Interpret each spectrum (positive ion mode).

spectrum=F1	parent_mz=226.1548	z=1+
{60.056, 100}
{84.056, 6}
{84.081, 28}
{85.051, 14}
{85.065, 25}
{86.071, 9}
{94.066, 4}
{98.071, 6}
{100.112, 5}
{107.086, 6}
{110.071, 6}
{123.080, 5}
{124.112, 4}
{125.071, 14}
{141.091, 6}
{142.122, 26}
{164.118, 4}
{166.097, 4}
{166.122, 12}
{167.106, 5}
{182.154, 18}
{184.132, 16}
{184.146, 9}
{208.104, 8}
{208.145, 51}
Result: C11H20N3O2+; most likely C11H19N3O2 as [M+H]+. No structure assigned. RT = 0.6 min.
Candidates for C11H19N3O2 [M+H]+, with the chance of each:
- C=CCCC(=O)NC(=N)NC(=O)CC(C)C, p=0.48
- not listed, p=0.52
Assigned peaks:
- 84.056 = C3H6N3+
- 84.081 = C5H10N+
- 85.065 = C5H9O+
- 86.071 = C3H8N3+
- 98.071 = C4H8N3+
- 100.112 = C6H14N+
- 107.086 = C8H11+
- 110.071 = C5H8N3+
- 123.080 = C8H11O+
- 124.112 = C8H14N+
- 125.071 = C6H9N2O+
- 141.091 = C8H13O2+
- 142.122 = C8H16NO+
- 166.097 = C8H12N3O+
- 166.122 = C10H16NO+
- 167.106 = C10H15O2+
- 184.132 = C10H18NO2+
- 208.145 = C11H18N3O+

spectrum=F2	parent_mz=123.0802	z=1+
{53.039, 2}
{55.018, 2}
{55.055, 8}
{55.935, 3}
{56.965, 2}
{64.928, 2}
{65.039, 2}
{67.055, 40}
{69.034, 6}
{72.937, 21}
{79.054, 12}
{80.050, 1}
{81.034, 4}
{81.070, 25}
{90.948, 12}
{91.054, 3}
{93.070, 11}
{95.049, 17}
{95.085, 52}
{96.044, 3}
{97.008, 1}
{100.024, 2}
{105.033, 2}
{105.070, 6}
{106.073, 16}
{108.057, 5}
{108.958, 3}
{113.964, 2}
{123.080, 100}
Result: The ion is C8H11O+. RT = 0.7 min.
Assigned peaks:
- 55.018 = C3H3O+
- 55.055 = C4H7+
- 67.055 = C5H7+
- 69.034 = C4H5O+
- 79.054 = C6H7+
- 81.034 = C5H5O+
- 81.070 = C6H9+
- 91.054 = C7H7+
- 93.070 = C7H9+
- 95.049 = C6H7O+
- 95.085 = C7H11+
- 105.070 = C8H9+
- 123.080 = C8H11O+ (precursor)

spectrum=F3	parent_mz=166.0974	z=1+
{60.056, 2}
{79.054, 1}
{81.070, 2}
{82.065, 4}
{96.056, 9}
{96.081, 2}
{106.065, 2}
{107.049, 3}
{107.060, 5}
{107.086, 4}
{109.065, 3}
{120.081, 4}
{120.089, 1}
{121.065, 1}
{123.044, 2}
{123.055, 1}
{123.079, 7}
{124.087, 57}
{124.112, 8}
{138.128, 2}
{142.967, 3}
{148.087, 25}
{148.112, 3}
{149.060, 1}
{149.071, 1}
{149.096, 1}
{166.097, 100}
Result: C8H12N3O+; most likely C8H11N3O as [M+H]+. No structure assigned. RT = 0.7 min.
Assigned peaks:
- 82.065 = C5H8N+
- 96.056 = C4H6N3+
- 107.049 = C7H7O+
- 107.060 = C6H7N2+
- 109.065 = C7H9O+
- 123.079 = C6H9N3+•
- 124.087 = C6H10N3+
- 148.087 = C8H10N3+
- 166.097 = C8H12N3O+ (precursor)

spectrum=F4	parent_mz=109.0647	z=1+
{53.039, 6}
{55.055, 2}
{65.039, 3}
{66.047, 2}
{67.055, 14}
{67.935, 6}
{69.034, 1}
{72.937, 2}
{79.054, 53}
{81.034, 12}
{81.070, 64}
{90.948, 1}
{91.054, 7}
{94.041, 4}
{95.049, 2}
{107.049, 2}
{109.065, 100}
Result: The ion is C7H9O+. RT = 0.7 min.
Assigned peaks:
- 53.039 = C4H5+
- 65.039 = C5H5+
- 67.055 = C5H7+
- 79.054 = C6H7+
- 81.034 = C5H5O+
- 81.070 = C6H9+
- 91.054 = C7H7+
- 109.065 = C7H9O+ (precursor)

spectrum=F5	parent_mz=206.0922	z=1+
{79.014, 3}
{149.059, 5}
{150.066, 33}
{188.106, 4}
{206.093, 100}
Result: C10H12N3O2+; most likely C10H11N3O2 as [M+H]+. No structure assigned. RT = 0.8 min.
Assigned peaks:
- 149.059 = C9H9O2+
- 150.066 = C7H8N3O+
- 206.093 = C10H12N3O2+ (precursor)

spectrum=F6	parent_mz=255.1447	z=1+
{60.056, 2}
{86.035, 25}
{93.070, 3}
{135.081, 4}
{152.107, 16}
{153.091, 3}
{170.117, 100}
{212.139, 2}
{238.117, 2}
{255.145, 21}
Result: C11H19N4O3+ fits the precursor and fragments; [M+H]+ of C11H18N4O3. Structure not assigned. RT = 0.6 min.
Assigned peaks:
- 152.107 = C9H14NO+
- 170.117 = C9H16NO2+
- 255.145 = C11H19N4O3+ (precursor)

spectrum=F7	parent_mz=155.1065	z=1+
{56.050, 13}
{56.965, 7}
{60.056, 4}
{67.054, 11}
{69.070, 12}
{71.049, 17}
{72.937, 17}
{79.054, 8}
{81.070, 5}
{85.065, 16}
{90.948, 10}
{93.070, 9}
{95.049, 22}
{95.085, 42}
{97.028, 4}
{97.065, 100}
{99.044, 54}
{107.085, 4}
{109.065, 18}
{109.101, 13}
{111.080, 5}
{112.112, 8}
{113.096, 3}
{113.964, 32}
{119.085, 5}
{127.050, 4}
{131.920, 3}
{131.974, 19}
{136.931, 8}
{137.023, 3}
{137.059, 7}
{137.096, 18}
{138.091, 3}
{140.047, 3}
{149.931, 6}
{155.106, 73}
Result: The ion is C9H15O2+. RT = 0.6 min.
Assigned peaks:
- 67.054 = C5H7+
- 69.070 = C5H9+
- 71.049 = C4H7O+
- 79.054 = C6H7+
- 81.070 = C6H9+
- 85.065 = C5H9O+
- 93.070 = C7H9+
- 95.049 = C6H7O+
- 95.085 = C7H11+
- 97.028 = C5H5O2+
- 97.065 = C6H9O+
- 99.044 = C5H7O2+
- 109.065 = C7H9O+
- 109.101 = C8H13+
- 111.080 = C7H11O+
- 119.085 = C9H11+
- 137.096 = C9H13O+
- 155.106 = C9H15O2+ (precursor)

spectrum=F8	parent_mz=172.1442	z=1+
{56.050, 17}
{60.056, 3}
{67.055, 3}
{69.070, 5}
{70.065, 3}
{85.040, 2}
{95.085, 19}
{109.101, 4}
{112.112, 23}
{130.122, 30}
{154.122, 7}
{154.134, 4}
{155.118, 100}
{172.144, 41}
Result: The ion is C8H18N3O+. RT = 0.6 min.
Assigned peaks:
- 56.050 = C3H6N+
- 69.070 = C5H9+
- 95.085 = C7H11+
- 112.112 = C7H14N+
- 130.122 = C7H16NO+
- 155.118 = C8H15N2O+
- 172.144 = C8H18N3O+ (precursor)

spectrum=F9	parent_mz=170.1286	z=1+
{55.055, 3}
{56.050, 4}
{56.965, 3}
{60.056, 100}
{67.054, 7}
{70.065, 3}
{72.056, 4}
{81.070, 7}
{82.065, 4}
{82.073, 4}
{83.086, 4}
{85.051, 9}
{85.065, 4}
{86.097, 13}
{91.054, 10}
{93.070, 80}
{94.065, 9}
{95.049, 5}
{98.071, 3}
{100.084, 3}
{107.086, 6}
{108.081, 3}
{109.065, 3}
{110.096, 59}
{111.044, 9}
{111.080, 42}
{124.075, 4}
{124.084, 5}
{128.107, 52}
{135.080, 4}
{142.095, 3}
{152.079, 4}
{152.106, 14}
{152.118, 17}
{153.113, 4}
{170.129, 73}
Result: The ion is C8H16N3O+. RT = 0.7 min.
Assigned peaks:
- 56.050 = C3H6N+
- 67.054 = C5H7+
- 81.070 = C6H9+
- 82.065 = C5H8N+
- 83.086 = C6H11+
- 85.065 = C5H9O+
- 86.097 = C5H12N+
- 91.054 = C7H7+
- 93.070 = C7H9+
- 94.065 = C6H8N+
- 95.049 = C6H7O+
- 110.096 = C7H12N+
- 111.080 = C7H11O+
- 124.075 = C7H10NO+
- 128.107 = C7H14NO+
- 152.118 = C8H14N3+
- 170.129 = C8H16N3O+ (precursor)

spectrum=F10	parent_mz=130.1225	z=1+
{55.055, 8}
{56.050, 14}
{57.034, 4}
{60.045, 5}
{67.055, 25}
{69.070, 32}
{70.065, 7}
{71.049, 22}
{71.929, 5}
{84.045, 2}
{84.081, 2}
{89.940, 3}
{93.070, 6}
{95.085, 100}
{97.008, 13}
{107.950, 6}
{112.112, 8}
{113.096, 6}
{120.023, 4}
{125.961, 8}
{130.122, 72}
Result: The ion is C7H16NO+. May be an in-source fragment of F8. RT = 0.6 min.
Assigned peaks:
- 55.055 = C4H7+
- 56.050 = C3H6N+
- 57.034 = C3H5O+
- 60.045 = C2H6NO+
- 67.055 = C5H7+
- 69.070 = C5H9+
- 70.065 = C4H8N+
- 71.049 = C4H7O+
- 95.085 = C7H11+
- 112.112 = C7H14N+
- 113.096 = C7H13O+
- 130.122 = C7H16NO+ (precursor)

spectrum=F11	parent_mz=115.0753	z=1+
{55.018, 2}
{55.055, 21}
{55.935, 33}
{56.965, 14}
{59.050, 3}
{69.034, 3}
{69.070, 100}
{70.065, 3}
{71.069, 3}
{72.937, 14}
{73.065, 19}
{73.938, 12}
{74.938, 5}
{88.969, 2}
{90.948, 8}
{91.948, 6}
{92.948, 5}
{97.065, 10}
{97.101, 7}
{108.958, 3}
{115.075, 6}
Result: C6H11O2+; most likely C6H10O2 as [M+H]+. No structure assigned. RT = 0.8 min.
Candidates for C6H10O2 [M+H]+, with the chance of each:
- Caprolactone, O=C1CCCCCO1, p=0.34
- not listed, p=0.66
Assigned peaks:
- 55.055 = C4H7+
- 69.070 = C5H9+
- 73.065 = C4H9O+
- 97.065 = C6H9O+
- 115.075 = C6H11O2+ (precursor)

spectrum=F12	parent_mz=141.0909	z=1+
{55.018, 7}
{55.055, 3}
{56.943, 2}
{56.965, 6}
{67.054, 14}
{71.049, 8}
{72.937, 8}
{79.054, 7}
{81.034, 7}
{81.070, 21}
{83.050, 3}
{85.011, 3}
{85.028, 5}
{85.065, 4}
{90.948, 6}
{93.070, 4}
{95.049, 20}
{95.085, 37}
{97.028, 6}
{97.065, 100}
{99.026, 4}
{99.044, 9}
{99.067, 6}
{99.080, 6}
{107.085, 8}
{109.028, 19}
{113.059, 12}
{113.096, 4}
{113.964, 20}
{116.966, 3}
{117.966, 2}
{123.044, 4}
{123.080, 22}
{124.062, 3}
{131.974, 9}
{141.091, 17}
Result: The ion is C8H13O2+. RT = 0.6 min.
Assigned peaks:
- 55.018 = C3H3O+
- 67.054 = C5H7+
- 71.049 = C4H7O+
- 79.054 = C6H7+
- 81.034 = C5H5O+
- 81.070 = C6H9+
- 85.028 = C4H5O2+
- 85.065 = C5H9O+
- 93.070 = C7H9+
- 95.049 = C6H7O+
- 95.085 = C7H11+
- 97.028 = C5H5O2+
- 97.065 = C6H9O+
- 99.044 = C5H7O2+
- 99.080 = C6H11O+
- 113.059 = C6H9O2+
- 113.096 = C7H13O+
- 123.080 = C8H11O+
- 141.091 = C8H13O2+ (precursor)

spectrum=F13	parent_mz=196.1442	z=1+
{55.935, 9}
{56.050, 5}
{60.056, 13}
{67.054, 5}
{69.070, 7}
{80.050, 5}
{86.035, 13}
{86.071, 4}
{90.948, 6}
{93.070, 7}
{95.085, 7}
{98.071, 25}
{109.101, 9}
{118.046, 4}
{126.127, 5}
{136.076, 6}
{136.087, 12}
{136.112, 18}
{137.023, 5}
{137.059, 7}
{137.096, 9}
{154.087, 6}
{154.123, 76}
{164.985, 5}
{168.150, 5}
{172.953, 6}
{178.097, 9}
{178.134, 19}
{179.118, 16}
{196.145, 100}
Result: C10H18N3O+; most likely C10H17N3O as [M+H]+. No structure assigned. RT = 0.8 min.
Assigned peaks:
- 56.050 = C3H6N+
- 67.054 = C5H7+
- 69.070 = C5H9+
- 80.050 = C5H6N+
- 86.071 = C3H8N3+
- 93.070 = C7H9+
- 95.085 = C7H11+
- 98.071 = C4H8N3+
- 109.101 = C8H13+
- 126.127 = C8H16N+
- 136.076 = C8H10NO+
- 136.087 = C7H10N3+
- 136.112 = C9H14N+
- 137.096 = C9H13O+
- 154.123 = C9H16NO+
- 168.150 = C9H18N3+
- 178.134 = C10H16N3+
- 179.118 = C10H15N2O+
- 196.145 = C10H18N3O+ (precursor)

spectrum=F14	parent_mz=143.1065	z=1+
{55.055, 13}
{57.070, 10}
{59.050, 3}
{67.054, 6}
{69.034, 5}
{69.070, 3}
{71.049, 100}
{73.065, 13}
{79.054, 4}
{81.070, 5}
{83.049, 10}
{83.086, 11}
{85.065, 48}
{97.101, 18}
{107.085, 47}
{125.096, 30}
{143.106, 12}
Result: C8H15O2+; most likely C8H14O2 as [M+H]+. No structure assigned. RT = 0.7 min.
Assigned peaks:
- 55.055 = C4H7+
- 57.070 = C4H9+
- 67.054 = C5H7+
- 69.034 = C4H5O+
- 71.049 = C4H7O+
- 73.065 = C4H9O+
- 81.070 = C6H9+
- 83.049 = C5H7O+
- 83.086 = C6H11+
- 85.065 = C5H9O+
- 97.101 = C7H13+
- 107.085 = C8H11+
- 143.106 = C8H15O2+ (precursor)

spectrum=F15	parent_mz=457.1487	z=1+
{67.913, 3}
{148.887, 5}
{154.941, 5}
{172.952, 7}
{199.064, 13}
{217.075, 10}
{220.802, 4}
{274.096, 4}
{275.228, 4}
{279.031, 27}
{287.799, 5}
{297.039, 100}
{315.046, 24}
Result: Not annotated. RT = 0.9 min

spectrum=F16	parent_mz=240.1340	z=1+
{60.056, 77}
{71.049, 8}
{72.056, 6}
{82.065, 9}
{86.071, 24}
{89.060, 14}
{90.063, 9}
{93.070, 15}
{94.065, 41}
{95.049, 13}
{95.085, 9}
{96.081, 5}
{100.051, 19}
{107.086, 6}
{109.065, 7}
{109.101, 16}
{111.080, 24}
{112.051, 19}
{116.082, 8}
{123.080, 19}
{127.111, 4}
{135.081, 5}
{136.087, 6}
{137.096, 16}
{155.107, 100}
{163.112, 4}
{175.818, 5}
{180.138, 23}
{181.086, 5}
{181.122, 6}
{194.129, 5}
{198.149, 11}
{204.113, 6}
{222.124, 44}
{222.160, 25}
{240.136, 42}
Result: C11H18N3O3+; most likely C11H17N3O3 as [M+H]+. No structure assigned. RT = 0.7 min.
Assigned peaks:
- 71.049 = C4H7O+
- 82.065 = C5H8N+
- 86.071 = C3H8N3+
- 93.070 = C7H9+
- 94.065 = C6H8N+
- 95.049 = C6H7O+
- 95.085 = C7H11+
- 96.081 = C6H10N+
- 100.051 = C3H6N3O+
- 107.086 = C8H11+
- 109.065 = C7H9O+
- 109.101 = C8H13+
- 111.080 = C7H11O+
- 112.051 = C4H6N3O+
- 116.082 = C4H10N3O+
- 123.080 = C8H11O+
- 127.111 = C8H15O+
- 135.081 = C9H11O+
- 136.087 = C7H10N3+
- 137.096 = C9H13O+
- 155.107 = C9H15O2+
- 181.086 = C10H13O3+
- 194.129 = C10H16N3O+
- 204.113 = C11H14N3O+
- 222.124 = C11H16N3O2+
- 240.136 = C11H18N3O3+ (precursor)

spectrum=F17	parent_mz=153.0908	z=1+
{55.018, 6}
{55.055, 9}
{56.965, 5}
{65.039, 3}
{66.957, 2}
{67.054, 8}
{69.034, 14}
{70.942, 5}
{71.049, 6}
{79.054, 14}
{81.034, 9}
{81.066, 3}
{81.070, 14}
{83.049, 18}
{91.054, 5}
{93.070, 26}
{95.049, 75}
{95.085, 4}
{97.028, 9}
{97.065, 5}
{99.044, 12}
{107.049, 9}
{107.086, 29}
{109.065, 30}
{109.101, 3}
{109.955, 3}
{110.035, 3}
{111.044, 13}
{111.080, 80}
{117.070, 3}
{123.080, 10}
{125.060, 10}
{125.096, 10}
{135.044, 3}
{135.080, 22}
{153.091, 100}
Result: The ion is C9H13O2+. RT = 0.6 min.
Assigned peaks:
- 55.018 = C3H3O+
- 55.055 = C4H7+
- 67.054 = C5H7+
- 69.034 = C4H5O+
- 71.049 = C4H7O+
- 79.054 = C6H7+
- 81.034 = C5H5O+
- 81.070 = C6H9+
- 83.049 = C5H7O+
- 91.054 = C7H7+
- 93.070 = C7H9+
- 95.049 = C6H7O+
- 95.085 = C7H11+
- 97.028 = C5H5O2+
- 97.065 = C6H9O+
- 99.044 = C5H7O2+
- 107.049 = C7H7O+
- 107.086 = C8H11+
- 109.065 = C7H9O+
- 111.044 = C6H7O2+
- 111.080 = C7H11O+
- 123.080 = C8H11O+
- 125.060 = C7H9O2+
- 135.080 = C9H11O+
- 153.091 = C9H13O2+ (precursor)

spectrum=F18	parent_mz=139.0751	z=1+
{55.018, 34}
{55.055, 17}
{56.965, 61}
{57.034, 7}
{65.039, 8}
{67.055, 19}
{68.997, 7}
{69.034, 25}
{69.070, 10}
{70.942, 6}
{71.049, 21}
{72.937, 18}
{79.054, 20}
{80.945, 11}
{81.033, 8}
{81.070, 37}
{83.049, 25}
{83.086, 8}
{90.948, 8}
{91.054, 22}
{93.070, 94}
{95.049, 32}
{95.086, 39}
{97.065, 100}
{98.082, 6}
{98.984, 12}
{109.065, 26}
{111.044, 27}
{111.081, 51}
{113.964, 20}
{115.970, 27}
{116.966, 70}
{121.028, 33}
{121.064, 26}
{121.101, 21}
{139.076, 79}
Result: The ion is C8H11O2+. RT = 0.8 min.
Assigned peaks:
- 55.018 = C3H3O+
- 55.055 = C4H7+
- 57.034 = C3H5O+
- 65.039 = C5H5+
- 67.055 = C5H7+
- 68.997 = C3HO2+
- 69.034 = C4H5O+
- 69.070 = C5H9+
- 71.049 = C4H7O+
- 79.054 = C6H7+
- 81.033 = C5H5O+
- 81.070 = C6H9+
- 83.049 = C5H7O+
- 83.086 = C6H11+
- 91.054 = C7H7+
- 93.070 = C7H9+
- 95.049 = C6H7O+
- 95.086 = C7H11+
- 97.065 = C6H9O+
- 109.065 = C7H9O+
- 111.044 = C6H7O2+
- 111.081 = C7H11O+
- 121.064 = C8H9O+
- 139.076 = C8H11O2+ (precursor)

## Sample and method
Source given for the study: environmental samples
Acquired on: Q Exactive
Method: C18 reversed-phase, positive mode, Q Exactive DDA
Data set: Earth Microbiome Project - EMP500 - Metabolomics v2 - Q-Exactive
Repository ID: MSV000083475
